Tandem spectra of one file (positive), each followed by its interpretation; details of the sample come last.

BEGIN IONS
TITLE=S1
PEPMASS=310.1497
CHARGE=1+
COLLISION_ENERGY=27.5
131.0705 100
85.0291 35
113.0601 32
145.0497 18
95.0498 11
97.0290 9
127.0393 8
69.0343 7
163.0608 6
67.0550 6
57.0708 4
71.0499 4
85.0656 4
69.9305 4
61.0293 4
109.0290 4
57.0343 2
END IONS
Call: C12H24NO8+; most likely C12H20O8 as [M+NH4]+. No structure assigned. Confidence 0.99.

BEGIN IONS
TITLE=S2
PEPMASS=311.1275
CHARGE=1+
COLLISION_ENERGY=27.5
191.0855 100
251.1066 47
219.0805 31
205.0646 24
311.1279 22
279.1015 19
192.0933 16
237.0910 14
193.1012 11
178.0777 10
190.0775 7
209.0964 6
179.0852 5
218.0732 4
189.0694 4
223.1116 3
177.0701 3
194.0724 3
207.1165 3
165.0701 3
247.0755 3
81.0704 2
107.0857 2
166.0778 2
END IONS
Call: Ion formula C19H19O4+; adduct and structure open. Confidence 1.00.

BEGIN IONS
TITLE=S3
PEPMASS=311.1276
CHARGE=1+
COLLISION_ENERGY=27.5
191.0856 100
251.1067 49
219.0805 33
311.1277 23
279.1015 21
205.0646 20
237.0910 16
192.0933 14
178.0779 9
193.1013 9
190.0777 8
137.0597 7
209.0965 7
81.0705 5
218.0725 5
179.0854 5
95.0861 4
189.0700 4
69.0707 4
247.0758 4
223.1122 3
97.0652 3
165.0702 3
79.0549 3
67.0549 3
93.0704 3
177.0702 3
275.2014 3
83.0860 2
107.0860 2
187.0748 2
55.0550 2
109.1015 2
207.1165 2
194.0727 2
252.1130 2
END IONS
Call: Assigned ions: 251.1067 C17H15O2+, 219.0805 C16H11O+, 191.0856 C15H11+. Ion formula C19H19O4+; adduct and structure open. Confidence 1.00.

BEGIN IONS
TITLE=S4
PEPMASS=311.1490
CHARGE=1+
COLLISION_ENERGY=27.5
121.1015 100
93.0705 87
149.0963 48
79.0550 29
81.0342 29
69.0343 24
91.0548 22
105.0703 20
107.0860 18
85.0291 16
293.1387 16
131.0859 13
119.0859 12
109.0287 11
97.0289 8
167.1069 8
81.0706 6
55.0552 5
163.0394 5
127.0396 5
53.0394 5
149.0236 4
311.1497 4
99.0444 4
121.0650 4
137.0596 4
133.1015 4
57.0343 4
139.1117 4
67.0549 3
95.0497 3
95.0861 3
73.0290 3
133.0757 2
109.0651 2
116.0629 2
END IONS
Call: Fragments: 149.0963 C10H13O+, 121.1015 C9H13+, 93.0705 C7H9+, 81.0342 C5H5O+, 79.0550 C6H7+, 69.0343 C4H5O+. Ion formula C16H23O6+; adduct and structure open. Confidence 0.99.

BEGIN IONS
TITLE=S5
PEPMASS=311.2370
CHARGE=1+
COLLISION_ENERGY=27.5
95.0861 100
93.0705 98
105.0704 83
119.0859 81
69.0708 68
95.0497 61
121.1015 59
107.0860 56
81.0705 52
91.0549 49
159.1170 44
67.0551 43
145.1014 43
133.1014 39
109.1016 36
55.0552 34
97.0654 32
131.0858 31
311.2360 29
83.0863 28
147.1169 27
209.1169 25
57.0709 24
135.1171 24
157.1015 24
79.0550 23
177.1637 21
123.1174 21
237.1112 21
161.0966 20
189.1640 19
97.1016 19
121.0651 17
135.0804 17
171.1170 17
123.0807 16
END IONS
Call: Peaks explained: 119.0859 C9H11+, 105.0704 C8H9+, 95.0861 C7H11+, 93.0705 C7H9+. Ion formula C22H31O+; adduct and structure open. Confidence 0.99.
Structure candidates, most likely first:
  Desogestrel, C#CC1(O)CCC2C3CCC4=CCCCC4C3C(=C)CC21CC as [M+H]+ (7%)
  CC(C=CC=C(C)C1=CC2=C(C)CCCC2(C)CCC1)=CC=O as [M+H]+ (7%)
  CC(C=CC=C(C)C1=CC2=C(CCC1)CCCC2(C)C)=CC=O as [M+H]+ (6%)
  CC12Cc3cocc3CC1CCC1C2CCC2(C)C1CCC2(C)O as [M+H-H2O]+ (4%)
  not listed (76%)

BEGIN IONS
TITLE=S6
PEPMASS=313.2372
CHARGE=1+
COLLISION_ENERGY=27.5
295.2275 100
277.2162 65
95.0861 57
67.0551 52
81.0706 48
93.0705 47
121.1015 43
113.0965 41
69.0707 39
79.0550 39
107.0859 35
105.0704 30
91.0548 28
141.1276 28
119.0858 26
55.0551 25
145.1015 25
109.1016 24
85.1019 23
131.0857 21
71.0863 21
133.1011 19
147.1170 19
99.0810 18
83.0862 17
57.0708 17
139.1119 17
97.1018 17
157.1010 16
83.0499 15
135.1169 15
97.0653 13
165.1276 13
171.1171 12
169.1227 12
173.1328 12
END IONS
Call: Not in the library, but it fragments like FA 18:3;O offset by +18.0106 = +H2O. Ion formula C18H33O4+. Suggests water added: a hydrated form, or a less dehydrated ion of the same compound. The link is tentative.

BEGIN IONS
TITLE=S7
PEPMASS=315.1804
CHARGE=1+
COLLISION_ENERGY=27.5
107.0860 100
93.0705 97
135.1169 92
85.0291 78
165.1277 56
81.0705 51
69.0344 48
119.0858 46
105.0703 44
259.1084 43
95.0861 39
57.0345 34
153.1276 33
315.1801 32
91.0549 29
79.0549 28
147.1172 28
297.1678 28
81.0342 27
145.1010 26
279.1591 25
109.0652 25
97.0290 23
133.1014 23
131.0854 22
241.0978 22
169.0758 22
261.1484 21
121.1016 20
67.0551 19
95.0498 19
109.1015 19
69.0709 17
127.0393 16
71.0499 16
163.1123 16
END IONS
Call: Ion formula C16H27O6+; adduct and structure open. Confidence 0.99.

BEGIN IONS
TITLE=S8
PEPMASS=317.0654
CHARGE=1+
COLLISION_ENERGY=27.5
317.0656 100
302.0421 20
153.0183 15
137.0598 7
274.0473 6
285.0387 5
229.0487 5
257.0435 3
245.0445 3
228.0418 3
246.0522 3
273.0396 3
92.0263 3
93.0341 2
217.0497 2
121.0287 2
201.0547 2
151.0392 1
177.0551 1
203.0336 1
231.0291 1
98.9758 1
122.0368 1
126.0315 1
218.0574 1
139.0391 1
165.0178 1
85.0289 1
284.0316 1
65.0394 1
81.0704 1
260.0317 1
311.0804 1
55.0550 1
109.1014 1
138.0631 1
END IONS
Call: Fragments: 153.0183 C7H5O4+, 137.0598 C8H9O2+. Ion formula C16H13O7+; adduct and structure open. Likely class: Flavonoids. Confidence 1.00.

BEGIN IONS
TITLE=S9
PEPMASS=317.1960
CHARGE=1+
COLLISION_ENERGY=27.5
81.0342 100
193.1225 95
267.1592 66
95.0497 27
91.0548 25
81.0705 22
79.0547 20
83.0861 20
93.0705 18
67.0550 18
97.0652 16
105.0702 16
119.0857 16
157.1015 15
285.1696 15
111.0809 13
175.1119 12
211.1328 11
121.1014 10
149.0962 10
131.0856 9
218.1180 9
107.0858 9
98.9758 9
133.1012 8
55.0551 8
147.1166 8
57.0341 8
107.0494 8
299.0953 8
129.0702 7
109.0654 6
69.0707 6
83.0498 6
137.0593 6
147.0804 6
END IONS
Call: C16H29O6+; most likely C16H28O6 as [M+H]+. No structure assigned. Confidence 0.96.

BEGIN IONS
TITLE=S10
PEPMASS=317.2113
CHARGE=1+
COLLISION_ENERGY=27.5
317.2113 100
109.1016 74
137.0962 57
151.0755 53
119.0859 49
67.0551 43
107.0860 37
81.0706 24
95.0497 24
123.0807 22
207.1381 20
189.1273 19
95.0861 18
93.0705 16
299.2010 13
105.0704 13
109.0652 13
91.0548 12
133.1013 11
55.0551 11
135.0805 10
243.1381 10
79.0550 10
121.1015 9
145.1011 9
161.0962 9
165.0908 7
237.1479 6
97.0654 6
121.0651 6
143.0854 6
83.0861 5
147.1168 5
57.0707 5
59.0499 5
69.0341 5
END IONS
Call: C20H29O3+; most likely C20H28O3 as [M+H]+. No structure assigned. Confidence 0.79.
Structure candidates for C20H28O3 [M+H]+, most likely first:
  hydroxyretinoate, CC(C=CC1=C(C)C(O)CCC1(C)C)=CC=CC(C)=CC(=O)O (18%)
  CC(C=CC1=C(C)C(=O)C(O)CC1(C)C)=CC=CC(C)=CCO (7%)
  CC(C=CC=C(C)C=CC(=O)C1(C)CC(O)CC1(C)C)=CC=O (5%)
  CC(C=CC=C(C)C=CC12OC1(C)CC(O)CC2(C)C)=CC=O (in silico) (3%)
  not listed (67%)

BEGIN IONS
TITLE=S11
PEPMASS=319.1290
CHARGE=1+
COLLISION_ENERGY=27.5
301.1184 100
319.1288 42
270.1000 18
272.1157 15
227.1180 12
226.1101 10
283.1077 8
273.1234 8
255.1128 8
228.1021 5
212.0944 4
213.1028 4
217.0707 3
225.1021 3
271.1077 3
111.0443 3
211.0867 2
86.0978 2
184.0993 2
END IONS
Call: Peaks explained: 301.1184 C16H17N2O4+, 283.1077 C16H15N2O3+, 273.1234 C15H17N2O3+, 255.1128 C15H15N2O2+, 228.1021 C14H14NO2+, 227.1180 C14H15N2O+. C16H19N2O5+; most likely C16H18N2O5 as [M+H]+. No structure assigned. Confidence 0.80.

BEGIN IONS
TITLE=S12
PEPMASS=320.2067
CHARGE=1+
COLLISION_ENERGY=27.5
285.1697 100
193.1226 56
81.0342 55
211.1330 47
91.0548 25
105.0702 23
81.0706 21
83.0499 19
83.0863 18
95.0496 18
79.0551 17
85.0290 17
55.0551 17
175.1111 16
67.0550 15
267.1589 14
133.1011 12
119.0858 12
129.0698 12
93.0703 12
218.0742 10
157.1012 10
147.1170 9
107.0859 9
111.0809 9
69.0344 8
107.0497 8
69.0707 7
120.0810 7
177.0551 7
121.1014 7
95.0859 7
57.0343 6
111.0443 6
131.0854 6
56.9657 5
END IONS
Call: C15H30NO6+; most likely C15H26O6 as [M+NH4]+. No structure assigned. Confidence 0.98.

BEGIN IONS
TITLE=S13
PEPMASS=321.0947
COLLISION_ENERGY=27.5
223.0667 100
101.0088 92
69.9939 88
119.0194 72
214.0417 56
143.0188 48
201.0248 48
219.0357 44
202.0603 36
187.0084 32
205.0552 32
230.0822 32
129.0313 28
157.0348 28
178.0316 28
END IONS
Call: No confident match or formula.

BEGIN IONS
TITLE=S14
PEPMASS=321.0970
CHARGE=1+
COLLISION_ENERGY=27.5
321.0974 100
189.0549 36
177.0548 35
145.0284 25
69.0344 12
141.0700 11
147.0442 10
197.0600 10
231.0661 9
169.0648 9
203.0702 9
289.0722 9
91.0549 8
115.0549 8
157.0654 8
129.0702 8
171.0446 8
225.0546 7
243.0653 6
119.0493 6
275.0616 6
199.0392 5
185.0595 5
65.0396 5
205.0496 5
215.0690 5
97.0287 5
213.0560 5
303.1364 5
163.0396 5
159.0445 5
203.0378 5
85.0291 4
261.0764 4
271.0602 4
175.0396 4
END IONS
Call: Main product ions: 189.0549 C11H9O3+, 177.0548 C10H9O3+, 147.0442 C9H7O2+, 145.0284 C9H5O2+, 141.0700 C11H9+, 69.0344 C4H5O+. Ion formula C16H17O7+; adduct and structure open. Confidence 0.98.

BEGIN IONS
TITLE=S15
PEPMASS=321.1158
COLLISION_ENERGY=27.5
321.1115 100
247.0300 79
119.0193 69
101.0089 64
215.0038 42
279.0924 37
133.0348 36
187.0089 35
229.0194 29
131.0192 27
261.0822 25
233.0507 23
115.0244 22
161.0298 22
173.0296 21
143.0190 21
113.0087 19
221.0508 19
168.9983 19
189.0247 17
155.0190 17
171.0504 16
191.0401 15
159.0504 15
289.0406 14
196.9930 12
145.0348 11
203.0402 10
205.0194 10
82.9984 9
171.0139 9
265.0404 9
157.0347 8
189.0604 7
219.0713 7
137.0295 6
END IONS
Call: No confident match or formula.

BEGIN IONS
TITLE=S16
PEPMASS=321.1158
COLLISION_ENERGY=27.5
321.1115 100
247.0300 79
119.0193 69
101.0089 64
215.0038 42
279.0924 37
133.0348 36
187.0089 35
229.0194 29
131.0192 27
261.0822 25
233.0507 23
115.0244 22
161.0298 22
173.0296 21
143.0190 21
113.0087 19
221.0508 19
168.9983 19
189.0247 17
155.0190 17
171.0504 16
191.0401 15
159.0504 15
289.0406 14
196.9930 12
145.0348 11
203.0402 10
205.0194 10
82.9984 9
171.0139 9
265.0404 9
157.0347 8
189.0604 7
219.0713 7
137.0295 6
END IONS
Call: Unknown.

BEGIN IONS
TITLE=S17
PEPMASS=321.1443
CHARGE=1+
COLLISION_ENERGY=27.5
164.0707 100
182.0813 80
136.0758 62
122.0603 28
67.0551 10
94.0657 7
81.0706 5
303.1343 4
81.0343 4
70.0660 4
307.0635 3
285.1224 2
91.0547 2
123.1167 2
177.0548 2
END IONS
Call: Ion formula C16H21N2O5+; adduct and structure open. Confidence 0.98.

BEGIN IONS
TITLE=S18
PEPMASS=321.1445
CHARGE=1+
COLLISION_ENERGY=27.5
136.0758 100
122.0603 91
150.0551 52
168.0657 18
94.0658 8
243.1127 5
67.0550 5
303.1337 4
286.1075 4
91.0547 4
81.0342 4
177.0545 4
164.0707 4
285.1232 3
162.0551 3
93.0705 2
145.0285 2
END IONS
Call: Peaks explained: 150.0551 C8H8NO2+, 136.0758 C8H10NO+, 122.0603 C7H8NO+. Best ion formula, uncertain: C16H21N2O5+. Confidence 0.56.
Structure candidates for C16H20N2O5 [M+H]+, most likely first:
  CC1=C(O)C(=CO)C(CO)=CN1Cc1cnc(C)c(O)c1CO (7%)
  Cc1ncc(Cc2nc(C)c(O)c(CO)c2CO)c(CO)c1O (4%)
  Cc1ncc(CO)c(Cc2nc(C)c(O)c(CO)c2CO)c1O (4%)
  CC1=C(O)C(=CO)C(CO)=CN1Cc1c(CO)cnc(C)c1O (3%)
  not listed (82%)

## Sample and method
Species named by the depositors: Gardenia jasminoides
Mass spectrometer: Q Exactive
Project: Reference metabolome of Gardenia jasminoides, several tissues, redundant spectra removed
